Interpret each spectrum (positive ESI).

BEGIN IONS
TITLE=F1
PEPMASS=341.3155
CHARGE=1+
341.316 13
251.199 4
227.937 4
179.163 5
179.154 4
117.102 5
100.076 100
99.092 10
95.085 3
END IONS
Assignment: The ion is C20H41N2O2+. Confidence 0.96. Retention time: 16.3 min.
Assigned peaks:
  m/z 341.316 precursor
  m/z 179.154 C11H19N2+
  m/z 117.102 C5H13N2O+
  m/z 100.076 C5H10NO+
  m/z 99.092 C5H11N2+

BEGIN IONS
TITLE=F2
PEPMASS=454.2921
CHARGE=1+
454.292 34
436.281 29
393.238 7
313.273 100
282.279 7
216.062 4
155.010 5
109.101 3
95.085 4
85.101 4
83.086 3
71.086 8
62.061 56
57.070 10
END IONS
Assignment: lysophosphatidylethanolamine; LPE 16:0; C21H44NO7P; [M+H]+. Retention time: 15.8 min.
Assigned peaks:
  m/z 454.292 precursor
  m/z 436.281 C21H43NO6P+
  m/z 393.238 C19H38O6P+
  m/z 313.273 C19H37O3+
  m/z 282.279 C18H36NO+
  m/z 155.010 C3H8O5P+
  m/z 95.085 C7H11+
  m/z 71.086 C5H11+
  m/z 62.061 C2H8NO+
  m/z 57.070 C4H9+

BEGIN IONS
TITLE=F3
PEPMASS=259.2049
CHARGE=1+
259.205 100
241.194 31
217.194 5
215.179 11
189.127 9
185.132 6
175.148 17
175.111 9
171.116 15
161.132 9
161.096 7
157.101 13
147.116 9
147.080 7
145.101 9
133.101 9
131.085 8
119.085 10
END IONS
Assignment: The ion is C18H27O+. Confidence 1.00. Retention time: 15.8 min.
Assigned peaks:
  m/z 259.205 precursor
  m/z 241.194 C18H25+
  m/z 217.194 C16H25+
  m/z 215.179 C16H23+
  m/z 189.127 C13H17O+
  m/z 185.132 C14H17+
  m/z 175.148 C13H19+
  m/z 175.111 C12H15O+
  m/z 171.116 C13H15+
  m/z 161.132 C12H17+
  m/z 161.096 C11H13O+
  m/z 157.101 C12H13+
  m/z 147.116 C11H15+
  m/z 147.080 C10H11O+
  m/z 145.101 C11H13+
  m/z 133.101 C10H13+
  m/z 131.085 C10H11+
  m/z 119.085 C9H11+

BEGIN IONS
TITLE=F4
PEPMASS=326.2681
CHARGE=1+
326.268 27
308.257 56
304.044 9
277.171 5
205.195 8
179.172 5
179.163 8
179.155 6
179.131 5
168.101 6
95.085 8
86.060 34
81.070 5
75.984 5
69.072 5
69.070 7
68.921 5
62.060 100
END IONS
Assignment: The ion is C19H36NO3+. This ion alone may not settle the call. Confidence 0.95. Retention time: 16.0 min.
Assigned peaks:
  m/z 326.268 precursor
  m/z 308.257 C19H34NO2+
  m/z 205.195 C15H25+
  m/z 168.101 C9H14NO2+
  m/z 95.085 C7H11+
  m/z 86.060 C4H8NO+
  m/z 81.070 C6H9+
  m/z 69.070 C5H9+
  m/z 62.060 C2H8NO+

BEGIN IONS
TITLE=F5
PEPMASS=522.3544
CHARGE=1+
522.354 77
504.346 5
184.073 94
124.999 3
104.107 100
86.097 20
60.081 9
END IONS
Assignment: [M+H]+ of LPC 18:1, C26H52NO7P (rule-based lipid annotation). Retention time: 16.5 min.
Assigned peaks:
  m/z 522.354 precursor
  m/z 184.073 C5H15NO4P+
  m/z 104.107 C5H14NO+
  m/z 86.097 C5H12N+
  m/z 60.081 C3H10N+

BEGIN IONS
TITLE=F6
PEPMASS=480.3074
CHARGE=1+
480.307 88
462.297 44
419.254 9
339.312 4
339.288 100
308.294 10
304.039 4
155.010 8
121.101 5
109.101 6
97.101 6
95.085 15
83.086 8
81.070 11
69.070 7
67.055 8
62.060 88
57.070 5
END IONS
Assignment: Fragments are those of a lysophosphatidylethanolamine. Mass fits LPE 18:1, C23H46NO7P, as [M+H]+. Retention time: 16.1 min.
Assigned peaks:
  m/z 480.307 precursor
  m/z 462.297 C23H45NO6P+
  m/z 419.254 C21H40O6P+
  m/z 339.288 C21H39O3+
  m/z 308.294 C20H38NO+
  m/z 155.010 C3H8O5P+
  m/z 121.101 C9H13+
  m/z 109.101 C8H13+
  m/z 97.101 C7H13+
  m/z 95.085 C7H11+
  m/z 83.086 C6H11+
  m/z 81.070 C6H9+
  m/z 69.070 C5H9+
  m/z 67.055 C5H7+
  m/z 62.060 C2H8NO+
  m/z 57.070 C4H9+

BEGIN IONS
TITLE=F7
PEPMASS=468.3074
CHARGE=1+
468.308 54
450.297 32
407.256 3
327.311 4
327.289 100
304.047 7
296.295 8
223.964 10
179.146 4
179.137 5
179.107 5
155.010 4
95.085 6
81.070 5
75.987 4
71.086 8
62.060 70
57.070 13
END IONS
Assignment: Level 3: LPE 17:0 | C22H46NO7P | [M+H]+. Retention time: 16.5 min.
Assigned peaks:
  m/z 468.308 precursor
  m/z 450.297 C22H45NO6P+
  m/z 327.289 C20H39O3+
  m/z 179.107 C11H15O2+
  m/z 95.085 C7H11+
  m/z 81.070 C6H9+
  m/z 71.086 C5H11+
  m/z 62.060 C2H8NO+
  m/z 57.070 C4H9+

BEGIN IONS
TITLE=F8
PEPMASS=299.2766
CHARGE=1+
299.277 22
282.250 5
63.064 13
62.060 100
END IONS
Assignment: No confident match or formula. Retention time: 16.4 min.

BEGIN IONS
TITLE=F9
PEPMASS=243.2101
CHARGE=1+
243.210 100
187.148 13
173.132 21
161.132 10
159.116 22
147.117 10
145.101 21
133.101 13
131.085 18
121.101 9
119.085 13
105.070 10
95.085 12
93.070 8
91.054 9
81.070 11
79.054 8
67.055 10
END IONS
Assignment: The ion is C18H27+. Confidence 1.00. Retention time: 15.9 min.
Assigned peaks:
  m/z 243.210 precursor
  m/z 187.148 C14H19+
  m/z 173.132 C13H17+
  m/z 161.132 C12H17+
  m/z 159.116 C12H15+
  m/z 147.117 C11H15+
  m/z 145.101 C11H13+
  m/z 133.101 C10H13+
  m/z 131.085 C10H11+
  m/z 121.101 C9H13+
  m/z 119.085 C9H11+
  m/z 105.070 C8H9+
  m/z 95.085 C7H11+
  m/z 93.070 C7H9+
  m/z 91.054 C7H7+
  m/z 81.070 C6H9+
  m/z 79.054 C6H7+
  m/z 67.055 C5H7+

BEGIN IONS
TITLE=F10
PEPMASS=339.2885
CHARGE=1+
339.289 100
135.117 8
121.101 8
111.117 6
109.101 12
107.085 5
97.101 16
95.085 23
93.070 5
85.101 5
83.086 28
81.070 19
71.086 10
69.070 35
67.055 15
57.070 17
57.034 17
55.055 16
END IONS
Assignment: The ion is C21H39O3+. Likely class: Glycerolipids. Confidence 1.00. Retention time: 15.8 min.
Assigned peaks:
  m/z 339.289 precursor
  m/z 135.117 C10H15+
  m/z 121.101 C9H13+
  m/z 111.117 C8H15+
  m/z 109.101 C8H13+
  m/z 107.085 C8H11+
  m/z 97.101 C7H13+
  m/z 95.085 C7H11+
  m/z 93.070 C7H9+
  m/z 85.101 C6H13+
  m/z 83.086 C6H11+
  m/z 81.070 C6H9+
  m/z 71.086 C5H11+
  m/z 69.070 C5H9+
  m/z 67.055 C5H7+
  m/z 57.070 C4H9+
  m/z 57.034 C3H5O+
  m/z 55.055 C4H7+

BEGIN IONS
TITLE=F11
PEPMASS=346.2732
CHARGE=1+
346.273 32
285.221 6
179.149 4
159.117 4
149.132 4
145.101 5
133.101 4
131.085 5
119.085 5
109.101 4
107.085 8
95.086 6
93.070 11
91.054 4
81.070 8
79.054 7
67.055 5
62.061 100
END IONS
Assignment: [M+H]+ of NAE 20:5, C22H35NO2 (rule-based lipid annotation). Retention time: 16.2 min.
Assigned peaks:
  m/z 346.273 precursor
  m/z 285.221 C20H29O+
  m/z 149.132 C11H17+
  m/z 145.101 C11H13+
  m/z 133.101 C10H13+
  m/z 131.085 C10H11+
  m/z 119.085 C9H11+
  m/z 109.101 C8H13+
  m/z 107.085 C8H11+
  m/z 95.086 C7H11+
  m/z 93.070 C7H9+
  m/z 91.054 C7H7+
  m/z 81.070 C6H9+
  m/z 79.054 C6H7+
  m/z 67.055 C5H7+
  m/z 62.061 C2H8NO+

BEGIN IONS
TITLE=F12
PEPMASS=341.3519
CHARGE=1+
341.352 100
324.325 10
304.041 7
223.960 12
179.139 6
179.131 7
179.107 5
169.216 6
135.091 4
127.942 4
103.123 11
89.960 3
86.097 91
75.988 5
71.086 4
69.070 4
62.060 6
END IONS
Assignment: C21H45N2O+; most likely C21H44N2O as [M+H]+. No structure assigned. Likely class: Fatty Acyls. Confidence 0.93. Retention time: 15.7 min.
Structure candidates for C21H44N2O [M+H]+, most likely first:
  N-(5-aminopentyl)hexadecanamide, CCCCCCCCCCCCCCCC(=O)NCCCCCN (in silico): 0.11
  something else: 0.89
Assigned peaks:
  m/z 341.352 precursor
  m/z 324.325 C21H42NO+
  m/z 103.123 C5H15N2+
  m/z 86.097 C5H12N+
  m/z 71.086 C5H11+
  m/z 69.070 C5H9+
  m/z 62.060 C2H8NO+

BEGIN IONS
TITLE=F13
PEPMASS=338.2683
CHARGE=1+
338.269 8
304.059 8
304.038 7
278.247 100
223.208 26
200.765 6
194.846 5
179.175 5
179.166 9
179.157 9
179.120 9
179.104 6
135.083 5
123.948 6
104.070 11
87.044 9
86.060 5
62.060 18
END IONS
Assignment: The ion is C20H36NO3+. Confidence 0.94. Retention time: 16.6 min.
Assigned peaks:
  m/z 338.269 precursor
  m/z 278.247 C18H32NO+
  m/z 104.070 C4H10NO2+
  m/z 87.044 C4H7O2+
  m/z 86.060 C4H8NO+
  m/z 62.060 C2H8NO+

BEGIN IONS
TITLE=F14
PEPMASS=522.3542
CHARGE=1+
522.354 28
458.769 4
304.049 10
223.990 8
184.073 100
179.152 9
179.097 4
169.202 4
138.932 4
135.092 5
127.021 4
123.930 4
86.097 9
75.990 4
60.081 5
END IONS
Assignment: Unassigned. Retention time: 16.1 min.

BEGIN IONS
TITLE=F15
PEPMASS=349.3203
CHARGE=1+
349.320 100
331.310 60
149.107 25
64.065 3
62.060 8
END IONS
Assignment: The ion is C22H41N2O+. Confidence 1.00. Retention time: 15.9 min.
Assigned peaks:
  m/z 349.320 precursor
  m/z 331.310 C22H39N2+
  m/z 149.107 C9H13N2+
  m/z 62.060 C2H8NO+

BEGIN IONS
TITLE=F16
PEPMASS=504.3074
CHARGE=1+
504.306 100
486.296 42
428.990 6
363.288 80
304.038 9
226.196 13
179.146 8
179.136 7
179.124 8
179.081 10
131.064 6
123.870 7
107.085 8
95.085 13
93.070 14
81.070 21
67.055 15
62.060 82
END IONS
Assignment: lysophosphatidylethanolamine; LPE 20:3; C25H46NO7P; [M+H]+. Double-bond position and branching are not determined. Retention time: 15.7 min.
Assigned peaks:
  m/z 504.306 precursor
  m/z 486.296 C25H45NO6P+
  m/z 363.288 C23H39O3+
  m/z 107.085 C8H11+
  m/z 95.085 C7H11+
  m/z 93.070 C7H9+
  m/z 81.070 C6H9+
  m/z 67.055 C5H7+
  m/z 62.060 C2H8NO+

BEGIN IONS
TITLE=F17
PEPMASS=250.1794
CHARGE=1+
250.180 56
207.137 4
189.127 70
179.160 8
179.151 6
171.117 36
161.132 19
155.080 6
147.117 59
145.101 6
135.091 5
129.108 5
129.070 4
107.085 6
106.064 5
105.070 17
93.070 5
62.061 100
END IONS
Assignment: The ion is C15H24NO2+. Confidence 0.98. Retention time: 15.9 min.
Assigned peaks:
  m/z 250.180 precursor
  m/z 207.137 C13H19O2+
  m/z 189.127 C13H17O+
  m/z 171.117 C13H15+
  m/z 161.132 C12H17+
  m/z 147.117 C11H15+
  m/z 145.101 C11H13+
  m/z 129.070 C10H9+
  m/z 107.085 C8H11+
  m/z 106.064 C7H8N+
  m/z 105.070 C8H9+
  m/z 93.070 C7H9+
  m/z 62.061 C2H8NO+

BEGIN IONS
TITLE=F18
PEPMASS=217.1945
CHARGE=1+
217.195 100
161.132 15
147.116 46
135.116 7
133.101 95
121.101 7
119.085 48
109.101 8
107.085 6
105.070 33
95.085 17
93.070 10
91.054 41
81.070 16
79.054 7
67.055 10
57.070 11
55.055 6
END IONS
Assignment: The ion is C16H25+. Confidence 0.99. Retention time: 15.9 min.
Assigned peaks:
  m/z 217.195 precursor
  m/z 161.132 C12H17+
  m/z 147.116 C11H15+
  m/z 135.116 C10H15+
  m/z 133.101 C10H13+
  m/z 121.101 C9H13+
  m/z 119.085 C9H11+
  m/z 109.101 C8H13+
  m/z 107.085 C8H11+
  m/z 105.070 C8H9+
  m/z 95.085 C7H11+
  m/z 93.070 C7H9+
  m/z 91.054 C7H7+
  m/z 81.070 C6H9+
  m/z 79.054 C6H7+
  m/z 67.055 C5H7+
  m/z 57.070 C4H9+
  m/z 55.055 C4H7+

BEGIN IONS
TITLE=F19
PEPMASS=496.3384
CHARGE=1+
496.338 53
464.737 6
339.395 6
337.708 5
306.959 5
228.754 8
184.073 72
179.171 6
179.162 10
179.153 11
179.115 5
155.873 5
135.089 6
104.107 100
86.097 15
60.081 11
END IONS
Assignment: [M+H]+ of LPC 16:0, C24H50NO7P (rule-based lipid annotation). Retention time: 16.1 min.
Assigned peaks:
  m/z 496.338 precursor
  m/z 184.073 C5H15NO4P+
  m/z 104.107 C5H14NO+
  m/z 86.097 C5H12N+
  m/z 60.081 C3H10N+

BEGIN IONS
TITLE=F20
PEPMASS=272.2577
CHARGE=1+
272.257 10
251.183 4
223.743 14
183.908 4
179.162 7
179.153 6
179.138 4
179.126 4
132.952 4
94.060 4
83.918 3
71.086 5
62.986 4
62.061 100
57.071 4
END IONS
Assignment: Level 3: NAE 14:0 | C16H33NO2 | [M+H]+. Retention time: 16.0 min.
Assigned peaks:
  m/z 272.257 precursor
  m/z 71.086 C5H11+
  m/z 62.061 C2H8NO+
  m/z 57.071 C4H9+

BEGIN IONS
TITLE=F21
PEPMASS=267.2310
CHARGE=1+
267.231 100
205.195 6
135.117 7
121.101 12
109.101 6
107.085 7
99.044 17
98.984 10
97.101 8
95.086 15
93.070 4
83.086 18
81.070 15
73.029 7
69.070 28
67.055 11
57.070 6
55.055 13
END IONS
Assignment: The ion is C17H31O2+. Confidence 1.00. Retention time: 15.7 min.
Assigned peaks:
  m/z 267.231 precursor
  m/z 205.195 C15H25+
  m/z 135.117 C10H15+
  m/z 121.101 C9H13+
  m/z 109.101 C8H13+
  m/z 107.085 C8H11+
  m/z 99.044 C5H7O2+
  m/z 97.101 C7H13+
  m/z 95.086 C7H11+
  m/z 93.070 C7H9+
  m/z 83.086 C6H11+
  m/z 81.070 C6H9+
  m/z 73.029 C3H5O2+
  m/z 69.070 C5H9+
  m/z 67.055 C5H7+
  m/z 57.070 C4H9+
  m/z 55.055 C4H7+

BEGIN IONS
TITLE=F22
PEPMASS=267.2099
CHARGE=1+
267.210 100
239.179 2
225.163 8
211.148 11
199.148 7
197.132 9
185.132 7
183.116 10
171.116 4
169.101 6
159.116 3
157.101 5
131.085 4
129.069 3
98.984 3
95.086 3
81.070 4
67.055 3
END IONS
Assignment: The ion is C20H27+. Confidence 1.00. Retention time: 16.0 min.
Assigned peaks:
  m/z 267.210 precursor
  m/z 239.179 C18H23+
  m/z 225.163 C17H21+
  m/z 211.148 C16H19+
  m/z 199.148 C15H19+
  m/z 197.132 C15H17+
  m/z 185.132 C14H17+
  m/z 183.116 C14H15+
  m/z 171.116 C13H15+
  m/z 169.101 C13H13+
  m/z 159.116 C12H15+
  m/z 157.101 C12H13+
  m/z 131.085 C10H11+
  m/z 129.069 C10H9+
  m/z 95.086 C7H11+
  m/z 81.070 C6H9+
  m/z 67.055 C5H7+

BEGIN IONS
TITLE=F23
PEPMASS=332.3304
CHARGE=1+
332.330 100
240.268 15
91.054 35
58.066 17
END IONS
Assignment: Benzyl-dimethyl-tetradecylammonium, CCCCCCCCCCCCCC[N+](C)(C)Cc1ccccc1 or a close isomer (C23H42N, [M]+). Likely class: Benzene and substituted derivatives. Confidence 0.95. Retention time: 16.4 min.
Structure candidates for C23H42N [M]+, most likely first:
  Benzyl-dimethyl-tetradecylammonium, CCCCCCCCCCCCCC[N+](C)(C)Cc1ccccc1: 0.95
  something else: 0.05
Assigned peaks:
  m/z 332.330 precursor
  m/z 240.268 C16H34N+
  m/z 91.054 C7H7+
  m/z 58.066 C3H8N+

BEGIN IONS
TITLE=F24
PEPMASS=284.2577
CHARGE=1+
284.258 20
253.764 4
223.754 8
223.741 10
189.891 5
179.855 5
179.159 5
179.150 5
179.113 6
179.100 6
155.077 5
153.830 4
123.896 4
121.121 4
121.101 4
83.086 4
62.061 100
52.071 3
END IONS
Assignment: Lipid: NAE 15:1 (C17H33NO2, [M+H]+). Retention time: 16.3 min.
Assigned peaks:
  m/z 284.258 precursor
  m/z 83.086 C6H11+
  m/z 62.061 C2H8NO+

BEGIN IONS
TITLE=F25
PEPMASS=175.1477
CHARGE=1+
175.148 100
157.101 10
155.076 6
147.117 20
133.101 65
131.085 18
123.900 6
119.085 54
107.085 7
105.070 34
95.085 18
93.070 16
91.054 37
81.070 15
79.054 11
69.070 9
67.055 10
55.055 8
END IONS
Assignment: The ion is C13H19+. Confidence 1.00. Retention time: 16.0 min.
Assigned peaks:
  m/z 175.148 precursor
  m/z 147.117 C11H15+
  m/z 133.101 C10H13+
  m/z 131.085 C10H11+
  m/z 119.085 C9H11+
  m/z 107.085 C8H11+
  m/z 105.070 C8H9+
  m/z 95.085 C7H11+
  m/z 93.070 C7H9+
  m/z 91.054 C7H7+
  m/z 81.070 C6H9+
  m/z 79.054 C6H7+
  m/z 69.070 C5H9+
  m/z 67.055 C5H7+
  m/z 55.055 C4H7+

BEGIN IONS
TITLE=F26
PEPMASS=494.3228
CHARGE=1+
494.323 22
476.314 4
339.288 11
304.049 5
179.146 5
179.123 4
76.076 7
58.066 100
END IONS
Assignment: No confident match or formula. Retention time: 16.3 min.

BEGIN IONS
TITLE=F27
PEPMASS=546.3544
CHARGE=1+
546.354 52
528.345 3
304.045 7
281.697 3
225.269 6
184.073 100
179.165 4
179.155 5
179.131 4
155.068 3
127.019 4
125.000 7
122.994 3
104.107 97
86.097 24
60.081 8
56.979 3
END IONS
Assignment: Lipid: LPC 20:3 (C28H52NO7P, [M+H]+). Retention time: 16.0 min.
Assigned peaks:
  m/z 546.354 precursor
  m/z 184.073 C5H15NO4P+
  m/z 125.000 C2H6O4P+
  m/z 104.107 C5H14NO+
  m/z 86.097 C5H12N+
  m/z 60.081 C3H10N+

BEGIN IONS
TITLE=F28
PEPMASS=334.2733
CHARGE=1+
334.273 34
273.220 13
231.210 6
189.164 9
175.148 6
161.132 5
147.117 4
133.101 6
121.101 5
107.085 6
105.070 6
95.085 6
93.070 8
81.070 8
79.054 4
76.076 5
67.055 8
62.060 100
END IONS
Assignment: Level 3: NAE 19:4 | C21H35NO2 | [M+H]+. The chain is known only by its carbons and double bonds. Retention time: 16.1 min.
Assigned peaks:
  m/z 334.273 precursor
  m/z 273.220 C19H29O+
  m/z 231.210 C17H27+
  m/z 189.164 C14H21+
  m/z 175.148 C13H19+
  m/z 161.132 C12H17+
  m/z 133.101 C10H13+
  m/z 121.101 C9H13+
  m/z 107.085 C8H11+
  m/z 105.070 C8H9+
  m/z 95.085 C7H11+
  m/z 93.070 C7H9+
  m/z 81.070 C6H9+
  m/z 79.054 C6H7+
  m/z 76.076 C3H10NO+
  m/z 67.055 C5H7+
  m/z 62.060 C2H8NO+

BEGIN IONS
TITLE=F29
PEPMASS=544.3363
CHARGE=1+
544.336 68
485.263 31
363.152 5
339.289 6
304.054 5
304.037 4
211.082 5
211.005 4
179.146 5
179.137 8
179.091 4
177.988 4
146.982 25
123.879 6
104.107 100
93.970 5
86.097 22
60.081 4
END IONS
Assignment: C26H52NNaO7P+; most likely C26H52NO7P as [M+Na]+. No structure assigned. Likely class: Glycerophospholipids. Confidence 0.96. Retention time: 16.4 min.
Assigned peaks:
  m/z 544.336 precursor
  m/z 485.263 C23H43NaO7P+
  m/z 339.289 C21H39O3+
  m/z 177.988 C2H6NNaO5P+
  m/z 146.982 C2H5NaO4P+
  m/z 104.107 C5H14NO+
  m/z 86.097 C5H12N+

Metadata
Method: positive ionization, MS/MS, C18 HPLC-HRMS
Run type: pooled QC
Project: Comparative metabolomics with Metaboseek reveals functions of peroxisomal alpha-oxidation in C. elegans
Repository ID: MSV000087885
